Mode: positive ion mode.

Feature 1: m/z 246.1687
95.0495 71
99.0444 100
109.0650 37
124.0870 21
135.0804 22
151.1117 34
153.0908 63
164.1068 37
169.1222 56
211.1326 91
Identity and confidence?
Main product ions: 211.1326 C12H19O3+, 153.0908 C9H13O2+, 99.0444 C5H7O2+, 95.0495 C6H7O+. Ion formula C12H24NO4+; adduct and structure open. RT 2.0 min.

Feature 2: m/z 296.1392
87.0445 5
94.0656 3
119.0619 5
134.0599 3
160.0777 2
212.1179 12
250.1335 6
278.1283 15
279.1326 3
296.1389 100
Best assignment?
Assigned ions: 278.1283 C17H16N3O+, 250.1335 C16H16N3+, 212.1179 C13H14N3+, 134.0599 C8H8NO+, 94.0656 C6H8N+, 87.0445 C4H7O2+. C17H18N3O2+; most likely C17H17N3O2 as [M+H]+. No structure assigned. RT 2.1 min.

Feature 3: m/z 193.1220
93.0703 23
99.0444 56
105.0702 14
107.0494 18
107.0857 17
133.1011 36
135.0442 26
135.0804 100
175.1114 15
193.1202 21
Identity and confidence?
Fragments: 135.0804 C9H11O+, 135.0442 C8H7O2+, 133.1011 C10H13+, 99.0444 C5H7O2+. Ion formula C12H17O2+; adduct and structure open. RT 2.0 min.

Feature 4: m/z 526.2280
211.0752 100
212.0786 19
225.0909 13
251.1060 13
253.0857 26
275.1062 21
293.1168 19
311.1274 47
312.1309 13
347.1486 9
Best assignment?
Fragments: 347.1486 C19H23O6+, 275.1062 C19H15O2+, 253.0857 C16H13O3+, 251.1060 C17H15O2+, 225.0909 C15H13O2+, 211.0752 C14H11O2+. C25H36NO11+; most likely C25H32O11 as [M+NH4]+. No structure assigned. RT 2.0 min.

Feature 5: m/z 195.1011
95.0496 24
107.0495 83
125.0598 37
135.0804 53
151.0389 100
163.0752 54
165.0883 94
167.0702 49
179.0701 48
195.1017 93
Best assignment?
Assigned ions: 179.0701 C10H11O3+, 167.0702 C9H11O3+, 163.0752 C10H11O2+, 151.0389 C8H7O3+, 135.0804 C9H11O+, 107.0495 C7H7O+. Ion formula C11H15O3+; adduct and structure open. RT 1.9 min.

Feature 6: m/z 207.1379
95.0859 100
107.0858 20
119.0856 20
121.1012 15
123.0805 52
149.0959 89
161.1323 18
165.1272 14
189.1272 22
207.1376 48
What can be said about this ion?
Main product ions: 189.1272 C13H17O+, 149.0959 C10H13O+, 123.0805 C8H11O+, 95.0859 C7H11+. Ion formula C13H19O2+; adduct and structure open. RT 2.0 min.

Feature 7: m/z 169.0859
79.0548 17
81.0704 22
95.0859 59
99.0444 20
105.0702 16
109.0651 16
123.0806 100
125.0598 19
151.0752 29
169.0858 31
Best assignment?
Fragment formulas: 151.0752 C9H11O2+, 123.0806 C8H11O+, 95.0859 C7H11+. Ion formula C9H13O3+; adduct and structure open. RT 1.9 min.

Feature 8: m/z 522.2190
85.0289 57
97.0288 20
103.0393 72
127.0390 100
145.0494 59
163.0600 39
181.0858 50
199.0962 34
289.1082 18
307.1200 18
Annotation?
Fragment formulas: 145.0494 C6H9O4+, 127.0390 C6H7O3+, 103.0393 C4H7O3+, 85.0289 C4H5O2+. C22H36NO13+; most likely C22H32O13 as [M+NH4]+. No structure assigned. RT 2.0 min.

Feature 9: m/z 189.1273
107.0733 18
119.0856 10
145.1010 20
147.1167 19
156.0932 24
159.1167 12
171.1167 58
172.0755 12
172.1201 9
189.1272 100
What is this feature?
Main product ions: 171.1167 C13H15+, 159.1167 C12H15+, 147.1167 C11H15+, 145.1010 C11H13+, 119.0856 C9H11+. Ion formula C13H17O+; adduct and structure open. RT 1.9 min.

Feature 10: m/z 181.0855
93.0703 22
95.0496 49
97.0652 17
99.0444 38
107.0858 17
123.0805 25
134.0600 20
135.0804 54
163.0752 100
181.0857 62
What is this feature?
Fragment formulas: 163.0752 C10H11O2+, 135.0804 C9H11O+, 99.0444 C5H7O2+, 95.0496 C6H7O+. Ion formula C10H13O3+; adduct and structure open. RT 1.9 min.

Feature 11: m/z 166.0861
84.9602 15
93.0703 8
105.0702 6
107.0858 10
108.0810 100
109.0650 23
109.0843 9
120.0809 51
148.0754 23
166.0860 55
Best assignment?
Assigned ions: 120.0809 C8H10N+, 109.0650 C7H9O+, 108.0810 C7H10N+. C9H12NO2+; most likely C9H11NO2 as [M+H]+. No structure assigned. RT 2.1 min.

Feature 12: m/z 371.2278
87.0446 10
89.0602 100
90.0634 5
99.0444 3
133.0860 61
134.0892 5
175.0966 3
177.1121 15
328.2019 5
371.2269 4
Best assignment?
Peaks explained: 177.1121 C8H17O4+, 133.0860 C6H13O3+, 89.0602 C4H9O2+, 87.0446 C4H7O2+. C16H34O9, seen as [M+H]+; assigned to Octaethylene glycol, OCCOCCOCCOCCOCCOCCOCCOCCO. Class: Organooxygen compounds. RT 2.1 min.
Possible structures for C16H34O9 [M+H]+ (probability): 0.91 Octaethylene glycol, OCCOCCOCCOCCOCCOCCOCCOCCO; 0.09 none of these

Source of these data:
Source given for the study: Bike
Acquired on: Q Exactive
Study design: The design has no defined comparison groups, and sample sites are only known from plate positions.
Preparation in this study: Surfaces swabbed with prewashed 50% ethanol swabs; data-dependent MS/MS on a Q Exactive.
Setting: bike and helmet surfaces
Extract: 50% ethanol swab
Material: swab of bike, helmet or lock surface
Data set: Wide MS Course Human Habitat Group 1
